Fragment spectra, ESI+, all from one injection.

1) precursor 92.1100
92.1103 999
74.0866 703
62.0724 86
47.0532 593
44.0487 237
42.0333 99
No annotation. tR 5.4 min. CE 50.

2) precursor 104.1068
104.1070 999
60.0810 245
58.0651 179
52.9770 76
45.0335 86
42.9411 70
Composition C5H14NO+; not identified further. Class: Organonitrogen compounds. Estimated probability 1.00. tR 5.4 min. CE 50.
Assigned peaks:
45.0335 C2H5O+ (loss of C3H9N)
58.0651 C3H8N+ (loss of C2H6O)
60.0810 C3H10N+ (loss of C2H4O)
104.1070 precursor

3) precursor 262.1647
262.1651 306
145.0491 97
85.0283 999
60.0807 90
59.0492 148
[M+H]+ of CAR 5:0;O, C12H23NO5 (rule-based lipid annotation). tR 5.5 min. CE 50.
Assigned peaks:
59.0492 C3H7O+
60.0807 C3H10N+
85.0283 C4H5O2+
145.0491 C6H9O4+
262.1651 precursor

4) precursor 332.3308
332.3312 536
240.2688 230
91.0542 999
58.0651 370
Composition C23H42N+; not identified further. Class: Benzene and substituted derivatives. Estimated probability 1.00. tR 5.5 min. CE 50.
Assigned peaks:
58.0651 C3H8N+
91.0542 C7H7+
240.2688 C16H34N+ (loss of C7H8)
332.3312 precursor

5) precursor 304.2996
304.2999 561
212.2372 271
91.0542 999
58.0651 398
[M]+ of C21H38N: Benzododecinium, CCCCCCCCCCCC[N+](C)(C)Cc1ccccc1, or an isomer much like it. Class: Benzene and substituted derivatives. Estimated probability 0.97. tR 5.5 min. CE 50.
Chance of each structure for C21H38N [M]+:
Benzododecinium, CCCCCCCCCCCC[N+](C)(C)Cc1ccccc1 (97%)
not listed (3%)
Assigned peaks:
58.0651 C3H8N+
91.0542 C7H7+
212.2372 C14H30N+ (loss of C7H8)
304.2999 precursor

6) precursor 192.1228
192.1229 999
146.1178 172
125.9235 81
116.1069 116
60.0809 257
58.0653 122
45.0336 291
Composition C8H18NO4+; not identified further. Estimated probability 1.00. tR 5.5 min. CE 50.
Assigned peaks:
45.0336 C2H5O+
58.0653 C3H8N+
60.0809 C3H10N+
116.1069 C6H14NO+ (loss of C2H4O3)
146.1178 C7H16NO2+ (loss of CH2O2)
192.1229 precursor

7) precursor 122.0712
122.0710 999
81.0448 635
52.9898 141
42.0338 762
Composition C6H8N3+; not identified further. Estimated probability 0.99. tR 5.5 min. CE 50.
Assigned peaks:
42.0338 C2H4N+ (loss of C4H4N2)
81.0448 C4H5N2+ (loss of C2H3N)
122.0710 precursor

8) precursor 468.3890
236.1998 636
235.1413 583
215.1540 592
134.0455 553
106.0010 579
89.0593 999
No annotation. tR 5.5 min. CE 50.

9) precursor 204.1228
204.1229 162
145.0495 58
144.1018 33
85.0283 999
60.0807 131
Composition C9H18NO4+; not identified further. Class: Carboxylic acids and derivatives. Estimated probability 1.00. tR 5.5 min. CE 50.
Assigned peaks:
60.0807 C3H10N+
85.0283 C4H5O2+
145.0495 C6H9O4+ (loss of C3H9N)
204.1229 precursor

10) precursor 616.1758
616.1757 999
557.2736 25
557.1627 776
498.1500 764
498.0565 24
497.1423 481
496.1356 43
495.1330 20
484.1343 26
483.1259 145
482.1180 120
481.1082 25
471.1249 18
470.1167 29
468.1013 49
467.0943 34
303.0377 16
No annotation. tR 5.5 min. CE 50.

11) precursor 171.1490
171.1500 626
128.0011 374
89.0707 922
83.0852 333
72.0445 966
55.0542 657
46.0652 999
Best structure, with high confidence: 3-Cyclohexyl-1,1-dimethylurea, CN(C)C(=O)NC1CCCCC1 (C9H18N2O, [M+H]+). Class: Organic carbonic acids and derivatives. Estimated probability 0.92. tR 5.5 min. CE 50.
Chance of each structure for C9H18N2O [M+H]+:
3-Cyclohexyl-1,1-dimethylurea, CN(C)C(=O)NC1CCCCC1 (92%)
not listed (8%)
Assigned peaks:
46.0652 C2H8N+
55.0542 C4H7+
72.0445 C3H6NO+ (loss of C6H13N)
83.0852 C6H11+ (piece *C1CCCCC1)
89.0707 C3H9N2O+ (loss of C6H10)
171.1500 precursor

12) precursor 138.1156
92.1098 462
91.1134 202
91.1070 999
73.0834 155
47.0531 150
Unknown. tR 5.5 min. CE 50.

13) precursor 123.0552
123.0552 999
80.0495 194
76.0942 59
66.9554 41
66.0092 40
Likely formula C6H6N2O ([M+H]+, ion C6H7N2O+). Estimated probability 0.91. tR 5.5 min. CE 50.
Chance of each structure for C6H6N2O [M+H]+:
Nicotinamide, NC(=O)c1cccnc1 (48%)
4H-pyrrolo[1,2-e][1,2,5]oxadiazine, C1=NOc2cccn2C1 (13%)
Isonicotinamide, NC(=O)c1ccncc1 (13%)
not listed (26%)
Assigned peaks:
66.0092 C4H2O+•
80.0495 C5H6N+ (loss of HNCO)
123.0552 precursor

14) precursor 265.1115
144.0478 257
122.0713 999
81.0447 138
Composition C12H17N4OS+; not identified further. Class: Diazines. Estimated probability 1.00. tR 5.5 min. CE 50.
Assigned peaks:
81.0447 C4H5N2+
122.0713 C6H8N3+
144.0478 C6H10NOS+

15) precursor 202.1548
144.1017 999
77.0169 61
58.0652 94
Composition C9H20N3O2+; not identified further. Estimated probability 0.98. tR 5.5 min. CE 50.
Assigned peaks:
58.0652 C3H8N+
144.1017 C7H14NO2+ (loss of C2H6N2)

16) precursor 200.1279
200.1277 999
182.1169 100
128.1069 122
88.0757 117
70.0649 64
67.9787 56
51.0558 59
Composition C10H18NO3+; not identified further. Estimated probability 0.98. tR 5.5 min. CE 50.
Assigned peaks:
70.0649 C4H8N+
88.0757 C4H10NO+
128.1069 C7H14NO+ (loss of C3H4O2)
182.1169 C10H16NO2+ (loss of H2O)
200.1277 precursor

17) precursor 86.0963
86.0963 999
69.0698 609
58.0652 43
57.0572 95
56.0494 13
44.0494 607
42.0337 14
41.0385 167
Composition C5H12N+; not identified further. Possibly formed in the source. Estimated probability 1.00. tR 5.5 min. CE 50.
Assigned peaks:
41.0385 C3H5+ (loss of C2H7N)
44.0494 C2H6N+ (loss of C3H6)
58.0652 C3H8N+ (loss of C2H4)
69.0698 C5H9+ (loss of NH3)
86.0963 precursor

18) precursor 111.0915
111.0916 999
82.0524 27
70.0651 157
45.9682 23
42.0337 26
Composition C6H11N2+; not identified further. Estimated probability 0.98. tR 5.5 min. CE 50.
Assigned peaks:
42.0337 C2H4N+ (loss of C4H7N)
70.0651 C4H8N+ (loss of C2H3N)
111.0916 precursor

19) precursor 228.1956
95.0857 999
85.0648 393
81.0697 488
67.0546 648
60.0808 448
Likely formula C13H25NO2 ([M+H]+, ion C13H26NO2+). Estimated probability 0.78. tR 5.5 min. CE 50.
Assigned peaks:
60.0808 C3H10N+
67.0546 C5H7+
81.0697 C6H9+
85.0648 C5H9O+
95.0857 C7H11+

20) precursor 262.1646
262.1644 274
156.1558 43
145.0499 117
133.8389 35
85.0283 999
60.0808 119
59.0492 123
CAR 5:0;O, C12H23NO5, [M+H]+; acylcarnitine by its class-specific fragments. tR 5.5 min. CE 50.
Assigned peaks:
59.0492 C3H7O+
60.0808 C3H10N+
85.0283 C4H5O2+
145.0499 C6H9O4+
262.1644 precursor

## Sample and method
Organism or sample type: Homo sapiens (uninfected)
MS platform: Thermo Orbitrap Exploris 240
Health: uninfected
Material: red blood cells
Dose: 41 µM
Time: 12 h
Run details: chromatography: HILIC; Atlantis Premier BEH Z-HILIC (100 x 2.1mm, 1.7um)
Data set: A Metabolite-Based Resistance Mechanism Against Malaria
